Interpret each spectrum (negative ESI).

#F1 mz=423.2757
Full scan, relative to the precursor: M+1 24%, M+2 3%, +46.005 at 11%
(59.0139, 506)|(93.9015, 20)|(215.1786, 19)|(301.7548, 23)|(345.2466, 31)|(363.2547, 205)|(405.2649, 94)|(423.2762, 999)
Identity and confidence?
The ion is C24H39O6-. Class: Steroids and steroid derivatives. Elutes at 11.0 min. Collision energy 30.
Fragment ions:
  59.0139 C2H3O2-
  363.2547 C22H35O4- (C2H4O2 lost)
  405.2649 C24H37O5- (H2O lost)
  423.2762 precursor

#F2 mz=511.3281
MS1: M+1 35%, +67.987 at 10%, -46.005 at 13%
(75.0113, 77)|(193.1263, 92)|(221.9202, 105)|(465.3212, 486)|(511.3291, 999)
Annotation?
The ion is C28H47O8-. Class: Steroids and steroid derivatives. Elutes at 11.0 min. Collision energy 30.
Fragment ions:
  465.3212 C27H45O6- (CH2O2 lost)
  511.3291 precursor

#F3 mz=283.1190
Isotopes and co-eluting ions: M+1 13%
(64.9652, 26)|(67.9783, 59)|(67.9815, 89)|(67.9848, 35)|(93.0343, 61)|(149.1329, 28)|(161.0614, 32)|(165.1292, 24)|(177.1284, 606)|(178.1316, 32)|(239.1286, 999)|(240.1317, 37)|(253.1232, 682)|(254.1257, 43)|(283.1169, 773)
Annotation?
Likely formula C14H20O6 ([M-H]-, ion C14H19O6-). Elutes at 11.1 min. Collision energy 30.
Candidates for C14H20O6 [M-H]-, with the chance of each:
  Cc1c(CCCC(C)O)oc(CCC(=O)O)c1C(=O)O: 0.15
  Rhytismatone A, CCCCCCCC(O)=C1C(=O)CC(C(=O)O)OC1=O: 0.14
  CCCCCCC1OC(=O)C2C(CC(=O)O)C(=O)OC12 (in silico): 0.06
  none of these: 0.65
Fragment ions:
  93.0343 C6H5O-
  177.1284 C12H17O-
  239.1286 C13H19O4- (CO2 lost)
  283.1169 precursor

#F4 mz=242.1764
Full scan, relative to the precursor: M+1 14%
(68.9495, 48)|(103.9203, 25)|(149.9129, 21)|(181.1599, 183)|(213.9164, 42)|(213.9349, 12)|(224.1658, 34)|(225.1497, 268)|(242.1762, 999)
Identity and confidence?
Likely formula C13H25NO3 ([M-H]-, ion C13H24NO3-). Class: Fatty Acyls. Elutes at 11.1 min. Collision energy 30.
Candidates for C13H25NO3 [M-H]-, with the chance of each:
  13-amino-13-oxotridecanoic acid, NC(=O)CCCCCCCCCCCC(=O)O (in silico): 0.17
  none of these: 0.83
Fragment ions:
  181.1599 C12H21O- (CH3NO2 lost)
  224.1658 C13H22NO2- (H2O lost)
  225.1497 C13H21O3- (NH3 lost)
  242.1762 precursor

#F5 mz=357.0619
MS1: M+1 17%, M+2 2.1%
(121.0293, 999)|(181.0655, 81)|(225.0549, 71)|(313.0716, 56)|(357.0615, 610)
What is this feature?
Likely formula C18H14O8 ([M-H]-, ion C18H13O8-). Elutes at 11.1 min. Collision energy 30.
Candidates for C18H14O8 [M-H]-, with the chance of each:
  4-[2-(4-carboxybenzoyl)oxyethoxycarbonyl]benzoic acid, O=C(O)c1ccc(C(=O)OCCOC(=O)c2ccc(C(=O)O)cc2)cc1: 0.30
  3-[2-(3-carboxybenzoyl)oxyethoxycarbonyl]benzoic acid, O=C(O)c1cccc(C(=O)OCCOC(=O)c2cccc(C(=O)O)c2)c1: 0.05
  none of these: 0.65
Fragment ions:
  121.0293 C7H5O2-
  181.0655 C13H9O-
  225.0549 C14H9O3-
  313.0716 C17H13O6- (CO2 lost)
  357.0615 precursor

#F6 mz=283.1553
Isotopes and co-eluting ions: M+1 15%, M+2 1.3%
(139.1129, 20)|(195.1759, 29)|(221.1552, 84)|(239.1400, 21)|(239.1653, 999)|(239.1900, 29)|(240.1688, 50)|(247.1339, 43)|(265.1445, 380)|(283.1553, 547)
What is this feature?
Likely formula C15H24O5 ([M-H]-, ion C15H23O5-). Elutes at 11.2 min. Collision energy 30.
Candidates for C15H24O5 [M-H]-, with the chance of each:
  Dayaolingzhilactone A, CC1=C(C)C(O)(CCCCCCCCC(=O)O)OC1=O: 0.29
  CC1CCC2(C(C)C(=O)O)OC2C(C)C1CCC(=O)O: 0.17
  none of these: 0.54
Fragment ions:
  221.1552 C14H21O2- (CH2O3 lost)
  239.1653 C14H23O3- (CO2 lost)
  247.1339 C15H19O3- (2 H2O lost)
  265.1445 C15H21O4- (H2O lost)
  283.1553 precursor

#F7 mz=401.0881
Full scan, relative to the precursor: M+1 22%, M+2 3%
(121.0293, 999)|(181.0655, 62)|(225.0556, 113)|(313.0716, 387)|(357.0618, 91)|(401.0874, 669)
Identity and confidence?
Tentative composition C20H17O9-. Elutes at 11.2 min. Collision energy 30.
Candidates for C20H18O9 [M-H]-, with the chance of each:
  O=C(O)c1ccc(C(=O)OCCOC(=O)c2ccc(C(=O)OCCO)cc2)cc1: 0.34
  O=C(O)c1ccc(C(=O)OCCOCCOC(=O)c2ccc(C(=O)O)cc2)cc1: 0.08
  none of these: 0.58
Fragment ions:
  121.0293 C7H5O2-
  181.0655 C13H9O-
  225.0556 C14H9O3-
  313.0716 C17H13O6- (C3H4O3 lost)
  357.0618 C18H13O8- (C2H4O lost)
  401.0874 precursor

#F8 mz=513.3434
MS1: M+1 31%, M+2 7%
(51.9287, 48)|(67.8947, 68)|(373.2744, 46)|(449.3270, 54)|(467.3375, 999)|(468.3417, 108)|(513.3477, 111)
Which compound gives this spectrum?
The ion is C28H49O8-. Class: Steroids and steroid derivatives. Elutes at 11.3 min. Collision energy 30.
Fragment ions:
  449.3270 C27H45O5- (CH2O2 + H2O lost)
  467.3375 C27H47O6- (CH2O2 lost)
  513.3477 precursor

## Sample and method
Acquired on: Thermo Scientific Q Exactive Plus
MassIVE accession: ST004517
